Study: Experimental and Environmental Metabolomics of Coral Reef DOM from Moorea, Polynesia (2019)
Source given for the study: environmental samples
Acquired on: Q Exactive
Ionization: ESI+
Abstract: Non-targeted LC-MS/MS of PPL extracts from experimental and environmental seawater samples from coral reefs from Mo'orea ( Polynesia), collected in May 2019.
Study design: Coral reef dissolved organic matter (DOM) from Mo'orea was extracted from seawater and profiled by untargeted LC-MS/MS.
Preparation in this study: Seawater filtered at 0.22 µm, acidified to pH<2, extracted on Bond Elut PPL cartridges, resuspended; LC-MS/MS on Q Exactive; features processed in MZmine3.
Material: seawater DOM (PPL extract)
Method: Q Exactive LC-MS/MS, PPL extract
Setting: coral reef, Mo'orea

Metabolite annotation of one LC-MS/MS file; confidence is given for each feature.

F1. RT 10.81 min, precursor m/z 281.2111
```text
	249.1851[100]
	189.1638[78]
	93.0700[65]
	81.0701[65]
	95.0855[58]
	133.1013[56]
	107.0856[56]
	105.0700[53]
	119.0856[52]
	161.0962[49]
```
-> Ion formula C17H29O3+; adduct and structure open.
Annotated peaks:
- 81.0701 C6H9+
- 93.0700 C7H9+
- 95.0855 C7H11+
- 105.0700 C8H9+
- 107.0856 C8H11+
- 119.0856 C9H11+
- 189.1638 C14H21+
- 249.1851 C16H25O2+

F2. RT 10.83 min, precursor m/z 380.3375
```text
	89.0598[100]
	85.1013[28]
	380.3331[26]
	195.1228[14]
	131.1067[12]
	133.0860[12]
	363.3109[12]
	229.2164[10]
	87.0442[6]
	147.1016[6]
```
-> 3,6,9,12-Tetraoxatetracosan-1-ol, CCCCCCCCCCCCOCCOCCOCCOCCO or a close isomer (C20H42O5, [M+NH4]+). Class: Organooxygen compounds.
Annotated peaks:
- 85.1013 C6H13+
- 87.0442 C4H7O2+
- 131.1067 C7H15O2+
- 147.1016 C7H15O3+
- 195.1228 C8H19O5+
- 363.3109 C20H43O5+
- 380.3331 precursor
Chance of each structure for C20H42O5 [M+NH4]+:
- 3,6,9,12-Tetraoxatetracosan-1-ol, CCCCCCCCCCCCOCCOCCOCCOCCO (32%)
- CCCCCCCCCCOCCOCCOCC(C)OCC(C)O (in silico) (7%)
- something else (61%)

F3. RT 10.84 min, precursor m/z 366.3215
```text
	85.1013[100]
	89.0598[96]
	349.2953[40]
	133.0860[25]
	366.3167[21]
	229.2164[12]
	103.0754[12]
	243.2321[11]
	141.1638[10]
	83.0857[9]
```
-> Ion C19H44NO5+, likely [M+NH4]+ of C19H40O5; structure open. Class: Organooxygen compounds.
Annotated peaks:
- 83.0857 C6H11+
- 85.1013 C6H13+
- 103.0754 C5H11O2+
- 141.1638 C10H21+
- 349.2953 C19H41O5+

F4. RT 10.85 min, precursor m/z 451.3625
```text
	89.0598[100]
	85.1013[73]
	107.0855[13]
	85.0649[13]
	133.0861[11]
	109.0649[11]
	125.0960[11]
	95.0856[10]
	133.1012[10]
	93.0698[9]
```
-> Ion C24H51O7+, likely [M+H]+ of C24H50O7; structure open.
Annotated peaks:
- 85.0649 C5H9O+
- 85.1013 C6H13+
- 93.0698 C7H9+
- 95.0856 C7H11+
- 107.0855 C8H11+
- 109.0649 C7H9O+
- 125.0960 C8H13O+

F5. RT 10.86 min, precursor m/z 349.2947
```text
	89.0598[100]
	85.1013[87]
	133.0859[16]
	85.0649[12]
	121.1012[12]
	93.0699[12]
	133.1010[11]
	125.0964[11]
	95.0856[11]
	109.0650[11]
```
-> Ion C19H41O5+, likely [M+H]+ of C19H40O5; structure open. Class: Organooxygen compounds.
Annotated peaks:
- 85.0649 C5H9O+
- 85.1013 C6H13+
- 93.0699 C7H9+
- 95.0856 C7H11+
- 109.0650 C7H9O+
- 125.0964 C8H13O+
Chance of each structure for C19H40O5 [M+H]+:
- 2-[2-[2-(2-undecoxyethoxy)ethoxy]ethoxy]ethanol, CCCCCCCCCCCOCCOCCOCCOCCO (11%)
- something else (89%)

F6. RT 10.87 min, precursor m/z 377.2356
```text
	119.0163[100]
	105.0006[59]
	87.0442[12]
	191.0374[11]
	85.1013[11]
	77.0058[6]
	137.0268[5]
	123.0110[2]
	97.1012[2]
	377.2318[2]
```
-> Ion C19H37O5S+, likely [M+H]+ of C19H36O5S; structure open. Class: Carboxylic acids and derivatives.
Annotated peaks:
- 77.0058 C2H5OS+
- 85.1013 C6H13+
- 87.0442 C4H7O2+
- 105.0006 C3H5O2S+
- 119.0163 C4H7O2S+
- 137.0268 C4H9O3S+
- 191.0374 C7H11O4S+
- 377.2318 precursor

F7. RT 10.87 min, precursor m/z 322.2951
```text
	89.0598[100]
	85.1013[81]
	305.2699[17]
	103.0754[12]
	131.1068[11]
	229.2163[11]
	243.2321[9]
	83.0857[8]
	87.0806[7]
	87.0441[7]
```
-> Ion C17H40NO4+, likely [M+NH4]+ of C17H36O4; structure open. Class: Organooxygen compounds.
Annotated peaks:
- 83.0857 C6H11+
- 85.1013 C6H13+
- 87.0441 C4H7O2+
- 87.0806 C5H11O+
- 103.0754 C5H11O2+
- 131.1068 C7H15O2+
- 229.2163 C14H29O2+
- 243.2321 C15H31O2+
- 305.2699 C17H37O4+
Chance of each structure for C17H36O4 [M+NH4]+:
- CCCCCCCCCCOCCOCCOCC(C)O (in silico) (16%)
- something else (84%)

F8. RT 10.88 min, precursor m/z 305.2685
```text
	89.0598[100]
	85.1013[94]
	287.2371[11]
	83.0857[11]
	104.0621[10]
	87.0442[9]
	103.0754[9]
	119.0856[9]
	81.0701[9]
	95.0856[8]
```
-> Ion C17H37O4+, likely [M+H]+ of C17H36O4; structure open. Class: Organooxygen compounds.
Annotated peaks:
- 81.0701 C6H9+
- 83.0857 C6H11+
- 85.1013 C6H13+
- 87.0442 C4H7O2+
- 95.0856 C7H11+
- 103.0754 C5H11O2+
- 119.0856 C9H11+

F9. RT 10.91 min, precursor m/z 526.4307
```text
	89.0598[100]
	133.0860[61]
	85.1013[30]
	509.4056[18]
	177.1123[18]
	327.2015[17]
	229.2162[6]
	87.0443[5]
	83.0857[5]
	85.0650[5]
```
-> Ion C27H60NO8+, likely [M+NH4]+ of C27H56O8; structure open. Class: Organooxygen compounds.
Annotated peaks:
- 83.0857 C6H11+
- 85.0650 C5H9O+
- 85.1013 C6H13+
- 87.0443 C4H7O2+
- 229.2162 C14H29O2+
- 327.2015 C14H31O8+
- 509.4056 C27H57O8+
Chance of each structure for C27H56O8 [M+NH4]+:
- CCCCCCCCCCCCCOCCOCCOCCOCCOCCOCCOCCO (19%)
- CCCCCCCCCCCC(C)OCCOCCOCCOCCOCCOCCOCCO (in silico) (10%)
- something else (71%)

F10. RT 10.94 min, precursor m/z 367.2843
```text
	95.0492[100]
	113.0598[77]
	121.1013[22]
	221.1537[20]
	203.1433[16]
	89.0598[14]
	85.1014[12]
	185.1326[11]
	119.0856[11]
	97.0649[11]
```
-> Ion formula C22H39O4+; adduct and structure open.
Annotated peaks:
- 85.1014 C6H13+
- 95.0492 C6H7O+
- 97.0649 C6H9O+
- 113.0598 C6H9O2+
- 119.0856 C9H11+
- 185.1326 C14H17+
- 221.1537 C14H21O2+

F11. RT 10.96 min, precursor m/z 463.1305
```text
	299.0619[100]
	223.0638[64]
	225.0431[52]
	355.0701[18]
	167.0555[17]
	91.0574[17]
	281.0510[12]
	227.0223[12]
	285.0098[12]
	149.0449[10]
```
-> [M+H-2H2O]+ of C23H25F3N2O5S; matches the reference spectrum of CC1CN(c2ccc(OC(F)(F)F)cc2)CC(C)N1S(=O)(=O)c1cccc2c1CC(C(=O)O)C2. Isomers are not excluded.
Annotated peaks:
- 91.0574 C4H11S+
- 299.0619 C16H9F2N2O2+

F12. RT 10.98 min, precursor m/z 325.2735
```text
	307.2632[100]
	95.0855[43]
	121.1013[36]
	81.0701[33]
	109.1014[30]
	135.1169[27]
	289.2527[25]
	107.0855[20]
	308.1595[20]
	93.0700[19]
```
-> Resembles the [M+H]+ spectrum of FA 20:2 (m/z 309.2788); the precursor differs by +O. Likely C20H36O3, observed as [M+H]+. The formula is firmer than the structure.
Annotated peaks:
- 81.0701 C6H9+
- 93.0700 C7H9+
- 95.0855 C7H11+
- 107.0855 C8H11+
- 109.1014 C8H13+
- 135.1169 C10H15+
- 289.2527 C20H33O+
- 307.2632 C20H35O2+

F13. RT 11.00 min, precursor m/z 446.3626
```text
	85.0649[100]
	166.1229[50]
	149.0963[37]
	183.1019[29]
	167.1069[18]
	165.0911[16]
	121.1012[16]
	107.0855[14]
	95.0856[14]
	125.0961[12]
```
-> Ion formula C28H48NO3+; adduct and structure open.
Annotated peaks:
- 85.0649 C5H9O+
- 95.0856 C7H11+
- 107.0855 C8H11+
- 125.0961 C8H13O+
- 165.0911 C10H13O2+
- 166.1229 C10H16NO+
- 167.1069 C10H15O2+
- 183.1019 C10H15O3+

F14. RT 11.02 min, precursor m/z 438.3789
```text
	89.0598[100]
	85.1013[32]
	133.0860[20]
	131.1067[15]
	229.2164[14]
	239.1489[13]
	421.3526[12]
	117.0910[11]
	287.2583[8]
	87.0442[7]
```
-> Ion C23H52NO6+, likely [M+NH4]+ of C23H48O6; structure open. Class: Organooxygen compounds.
Annotated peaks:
- 85.1013 C6H13+
- 87.0442 C4H7O2+
- 117.0910 C6H13O2+
- 131.1067 C7H15O2+
- 229.2164 C14H29O2+
- 239.1489 C10H23O6+
- 421.3526 C23H49O6+

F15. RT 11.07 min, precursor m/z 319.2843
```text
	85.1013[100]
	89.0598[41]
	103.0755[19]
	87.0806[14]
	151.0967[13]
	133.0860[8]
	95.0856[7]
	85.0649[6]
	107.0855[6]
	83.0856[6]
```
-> Ion C18H39O4+, likely [M+H]+ of C18H38O4; structure open. Class: Organooxygen compounds.
Annotated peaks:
- 83.0856 C6H11+
- 85.0649 C5H9O+
- 85.1013 C6H13+
- 87.0806 C5H11O+
- 95.0856 C7H11+
- 103.0755 C5H11O2+
- 107.0855 C8H11+
- 151.0967 C6H15O4+
Chance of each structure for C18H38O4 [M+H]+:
- Triethylene Glycol Monododecyl Ether, CCCCCCCCCCCCOCCOCCOCCO (18%)
- 2-[2-[2-(3-methylundecoxy)ethoxy]ethoxy]ethanol, CCCCCCCCC(C)CCOCCOCCOCCO (4%)
- something else (78%)

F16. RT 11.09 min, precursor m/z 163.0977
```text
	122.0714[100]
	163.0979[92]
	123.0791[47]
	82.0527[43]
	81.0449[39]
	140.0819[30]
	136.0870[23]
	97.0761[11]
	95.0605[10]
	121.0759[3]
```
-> Ion formula C8H11N4+; adduct and structure open.
Annotated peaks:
- 81.0449 C4H5N2+
- 95.0605 C5H7N2+
- 97.0761 C5H9N2+
- 122.0714 C6H8N3+
- 136.0870 C7H10N3+
- 163.0979 precursor

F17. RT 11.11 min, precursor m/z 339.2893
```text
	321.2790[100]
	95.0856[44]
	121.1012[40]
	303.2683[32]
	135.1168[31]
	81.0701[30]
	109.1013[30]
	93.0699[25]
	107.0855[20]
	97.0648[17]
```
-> Level 3: related to FA 20:2, with +CH2O (+30.0106 Da). So [M+H]+ of C21H38O3. The link is tentative.
Annotated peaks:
- 81.0701 C6H9+
- 93.0699 C7H9+
- 95.0856 C7H11+
- 97.0648 C6H9O+
- 107.0855 C8H11+
- 109.1013 C8H13+
- 135.1168 C10H15+
- 303.2683 C21H35O+
- 321.2790 C21H37O2+

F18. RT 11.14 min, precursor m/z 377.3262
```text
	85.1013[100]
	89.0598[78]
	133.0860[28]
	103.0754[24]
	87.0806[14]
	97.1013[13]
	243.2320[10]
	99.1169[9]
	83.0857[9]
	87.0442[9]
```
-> Ion C21H45O5+, likely [M+H]+ of C21H44O5; structure open. Class: Organooxygen compounds.
Annotated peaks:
- 83.0857 C6H11+
- 85.1013 C6H13+
- 87.0442 C4H7O2+
- 87.0806 C5H11O+
- 97.1013 C7H13+
- 99.1169 C7H15+
- 103.0754 C5H11O2+
- 243.2320 C15H31O2+

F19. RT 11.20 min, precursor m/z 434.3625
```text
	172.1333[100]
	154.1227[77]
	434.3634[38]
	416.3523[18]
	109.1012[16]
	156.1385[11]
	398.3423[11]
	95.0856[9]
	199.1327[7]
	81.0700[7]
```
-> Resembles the [M+H]+ spectrum of FA 18:2 amide of gamma-aminobutyric acid (m/z 366.3003); the precursor differs by +C5H8. So [M+H]+ of C27H47NO3. Treat the relationship as a lead only.
Annotated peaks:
- 81.0700 C6H9+
- 95.0856 C7H11+
- 109.1012 C8H13+
- 154.1227 C9H16NO+
- 172.1333 C9H18NO2+
- 434.3634 precursor

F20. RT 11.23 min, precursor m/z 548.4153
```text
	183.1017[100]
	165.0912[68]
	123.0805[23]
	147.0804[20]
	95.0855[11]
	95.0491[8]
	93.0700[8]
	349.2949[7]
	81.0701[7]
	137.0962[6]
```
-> Ion formula C27H59NNaO8+; adduct and structure open. Another ion of the same compound would help confirm this.
Annotated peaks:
- 81.0701 C6H9+
- 93.0700 C7H9+
- 95.0491 C6H7O+
- 95.0855 C7H11+
- 137.0962 C9H13O+
- 147.0804 C10H11O+
- 165.0912 C10H13O2+
- 183.1017 C10H15O3+
- 349.2949 C19H41O5+

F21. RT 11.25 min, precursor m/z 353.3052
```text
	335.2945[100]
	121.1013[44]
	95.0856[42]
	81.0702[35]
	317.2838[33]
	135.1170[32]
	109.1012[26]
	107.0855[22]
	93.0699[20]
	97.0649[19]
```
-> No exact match. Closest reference: FA 20:2 ([M+H]+ 309.2788), shifted by +44.0262 (+C2H4O). That gives C22H40O3 ([M+H]+). The scaffold is a hypothesis.
Annotated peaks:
- 81.0702 C6H9+
- 93.0699 C7H9+
- 95.0856 C7H11+
- 97.0649 C6H9O+
- 107.0855 C8H11+
- 109.1012 C8H13+
- 135.1170 C10H15+
- 317.2838 C22H37O+
- 335.2945 C22H39O2+

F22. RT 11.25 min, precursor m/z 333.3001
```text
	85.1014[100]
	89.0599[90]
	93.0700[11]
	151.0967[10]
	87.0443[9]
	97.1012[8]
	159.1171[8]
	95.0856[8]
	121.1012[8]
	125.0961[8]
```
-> Ion C19H41O4+, likely [M+H]+ of C19H40O4; structure open. Class: Organooxygen compounds.
Annotated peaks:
- 85.1014 C6H13+
- 87.0443 C4H7O2+
- 93.0700 C7H9+
- 95.0856 C7H11+
- 97.1012 C7H13+
- 125.0961 C8H13O+
- 151.0967 C6H15O4+
Chance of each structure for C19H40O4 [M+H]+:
- 2-[2-(2-tridecoxyethoxy)ethoxy]ethanol, CCCCCCCCCCCCCOCCOCCOCCO (21%)
- something else (79%)

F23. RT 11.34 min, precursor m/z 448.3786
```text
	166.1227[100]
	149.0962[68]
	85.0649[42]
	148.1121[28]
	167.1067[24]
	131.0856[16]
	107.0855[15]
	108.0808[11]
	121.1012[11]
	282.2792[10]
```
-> Ion formula C28H50NO3+; adduct and structure open.
Annotated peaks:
- 85.0649 C5H9O+
- 107.0855 C8H11+
- 108.0808 C7H10N+
- 131.0856 C10H11+
- 148.1121 C10H14N+
- 166.1227 C10H16NO+
- 167.1067 C10H15O2+
- 282.2792 C18H36NO+

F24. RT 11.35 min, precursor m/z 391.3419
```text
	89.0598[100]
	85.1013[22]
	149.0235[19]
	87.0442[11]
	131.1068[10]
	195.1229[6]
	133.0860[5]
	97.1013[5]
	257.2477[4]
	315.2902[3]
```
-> Ion C22H47O5+, likely [M+H]+ of C22H46O5; structure open. Class: Organooxygen compounds.
Annotated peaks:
- 85.1013 C6H13+
- 87.0442 C4H7O2+
- 97.1013 C7H13+
- 131.1068 C7H15O2+
- 195.1229 C8H19O5+
Chance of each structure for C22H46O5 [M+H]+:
- CCCCCCCCCCCCOCCOCCOCC(C)OCC(C)O (in silico) (13%)
- CCCCCCCCCCCCOCC(C)OCC(C)OCCOCCO (11%)
- something else (76%)

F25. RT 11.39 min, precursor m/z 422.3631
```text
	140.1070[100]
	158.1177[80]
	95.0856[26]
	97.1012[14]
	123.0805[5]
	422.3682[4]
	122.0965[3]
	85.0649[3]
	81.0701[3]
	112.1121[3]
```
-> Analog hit: FA 18:1 amide of gamma-aminobutyric acid | [M+H]+ | delta +54.0470 | +C4H6. Likely C26H47NO3, observed as [M+H]+. The scaffold is a hypothesis.
Annotated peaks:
- 81.0701 C6H9+
- 95.0856 C7H11+
- 97.1012 C7H13+
- 140.1070 C8H14NO+
- 158.1177 C8H16NO2+
- 422.3682 precursor

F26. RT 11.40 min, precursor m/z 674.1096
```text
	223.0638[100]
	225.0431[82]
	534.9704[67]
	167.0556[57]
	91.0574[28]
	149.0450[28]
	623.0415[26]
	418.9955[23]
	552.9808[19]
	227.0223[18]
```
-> Unknown.

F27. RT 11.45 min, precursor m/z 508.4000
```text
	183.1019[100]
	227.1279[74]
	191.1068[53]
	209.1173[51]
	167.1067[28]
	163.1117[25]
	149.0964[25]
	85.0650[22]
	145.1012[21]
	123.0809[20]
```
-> Ion formula C30H54NO5+; adduct and structure open.
Annotated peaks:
- 85.0650 C5H9O+
- 163.1117 C11H15O+
- 167.1067 C10H15O2+
- 183.1019 C10H15O3+
- 191.1068 C12H15O2+
- 209.1173 C12H17O3+
- 227.1279 C12H19O4+

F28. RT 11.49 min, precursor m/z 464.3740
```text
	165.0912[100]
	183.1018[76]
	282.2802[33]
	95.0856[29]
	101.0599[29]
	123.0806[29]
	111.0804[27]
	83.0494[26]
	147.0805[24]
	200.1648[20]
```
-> Ion formula C28H50NO4+; adduct and structure open.
Annotated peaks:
- 83.0494 C5H7O+
- 95.0856 C7H11+
- 101.0599 C5H9O2+
- 111.0804 C7H11O+
- 147.0805 C10H11O+
- 165.0912 C10H13O2+
- 183.1018 C10H15O3+
- 200.1648 C11H22NO2+
- 282.2802 C18H36NO+

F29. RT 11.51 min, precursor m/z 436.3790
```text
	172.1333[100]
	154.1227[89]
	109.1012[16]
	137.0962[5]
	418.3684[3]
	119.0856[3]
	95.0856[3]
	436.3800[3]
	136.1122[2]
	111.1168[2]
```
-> Ion C27H50NO3+, likely [M+H]+ of C27H49NO3; structure open.
Annotated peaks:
- 109.1012 C8H13+
- 137.0962 C9H13O+
- 154.1227 C9H16NO+
- 172.1333 C9H18NO2+
- 436.3800 precursor

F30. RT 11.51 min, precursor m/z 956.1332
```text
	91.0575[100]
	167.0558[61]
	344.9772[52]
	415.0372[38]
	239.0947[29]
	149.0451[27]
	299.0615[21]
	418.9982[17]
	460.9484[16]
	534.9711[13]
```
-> Not annotated.

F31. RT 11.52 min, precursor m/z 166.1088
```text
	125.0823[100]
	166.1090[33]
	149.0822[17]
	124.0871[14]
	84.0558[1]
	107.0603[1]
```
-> Ion formula C7H12N5+; adduct and structure open.
Annotated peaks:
- 124.0871 C6H10N3+
- 125.0823 C5H9N4+
- 149.0822 C7H9N4+
- 166.1090 precursor

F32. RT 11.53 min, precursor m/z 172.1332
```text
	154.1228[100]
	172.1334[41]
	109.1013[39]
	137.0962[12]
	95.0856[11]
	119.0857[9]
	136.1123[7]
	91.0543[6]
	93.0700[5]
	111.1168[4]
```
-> Neutral formula C9H17NO2 ([M+H]+); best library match gabapentin, SMILES NCC1(CC(=O)O)CCCCC1. Isomers are not excluded. Belongs to Carboxylic acids and derivatives. May be an in-source fragment of F29.
Annotated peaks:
- 91.0543 C7H7+
- 93.0700 C7H9+
- 95.0856 C7H11+
- 109.1013 C8H13+
- 119.0857 C9H11+
- 136.1123 C9H14N+
- 137.0962 C9H13O+
- 154.1228 C9H16NO+
- 172.1334 precursor

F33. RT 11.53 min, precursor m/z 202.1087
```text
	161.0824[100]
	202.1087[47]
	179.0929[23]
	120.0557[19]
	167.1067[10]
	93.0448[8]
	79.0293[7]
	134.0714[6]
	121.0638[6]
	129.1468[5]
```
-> Ion formula C10H12N5+; adduct and structure open.
Annotated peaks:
- 79.0293 C4H3N2+
- 93.0448 C5H5N2+
- 120.0557 C6H6N3+
- 134.0714 C7H8N3+
- 161.0824 C8H9N4+
- 202.1087 precursor

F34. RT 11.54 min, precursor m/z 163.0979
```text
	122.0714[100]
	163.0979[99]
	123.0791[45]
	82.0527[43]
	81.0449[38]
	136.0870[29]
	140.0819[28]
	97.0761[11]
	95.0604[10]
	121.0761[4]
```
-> Ion formula C8H11N4+; adduct and structure open.
Annotated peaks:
- 81.0449 C4H5N2+
- 95.0604 C5H7N2+
- 97.0761 C5H9N2+
- 122.0714 C6H8N3+
- 136.0870 C7H10N3+
- 163.0979 precursor

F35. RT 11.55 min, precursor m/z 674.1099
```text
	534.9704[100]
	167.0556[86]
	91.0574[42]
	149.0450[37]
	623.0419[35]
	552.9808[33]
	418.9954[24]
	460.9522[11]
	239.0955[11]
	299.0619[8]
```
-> No confident match or formula.

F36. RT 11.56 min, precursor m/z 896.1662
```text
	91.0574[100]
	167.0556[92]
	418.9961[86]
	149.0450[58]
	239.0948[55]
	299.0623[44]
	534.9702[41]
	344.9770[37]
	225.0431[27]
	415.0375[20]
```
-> Unknown.

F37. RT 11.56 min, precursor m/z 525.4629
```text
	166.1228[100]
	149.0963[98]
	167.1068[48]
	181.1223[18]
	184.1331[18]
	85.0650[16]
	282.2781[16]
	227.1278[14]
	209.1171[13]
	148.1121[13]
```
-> Ion formula C31H61N2O4+; adduct and structure open.
Annotated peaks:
- 85.0650 C5H9O+
- 148.1121 C10H14N+
- 166.1228 C10H16NO+
- 167.1068 C10H15O2+
- 181.1223 C11H17O2+
- 184.1331 C10H18NO2+
- 209.1171 C12H17O3+
- 227.1278 C12H19O4+

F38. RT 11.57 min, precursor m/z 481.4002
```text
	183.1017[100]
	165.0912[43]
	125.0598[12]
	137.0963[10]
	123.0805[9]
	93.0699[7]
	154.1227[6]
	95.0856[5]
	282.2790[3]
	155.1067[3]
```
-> Best ion formula, uncertain: C28H53N2O4+. Another ion of the same compound would help confirm this.
Annotated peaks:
- 93.0699 C7H9+
- 95.0856 C7H11+
- 125.0598 C7H9O2+
- 137.0963 C9H13O+
- 154.1227 C9H16NO+
- 165.0912 C10H13O2+
- 183.1017 C10H15O3+
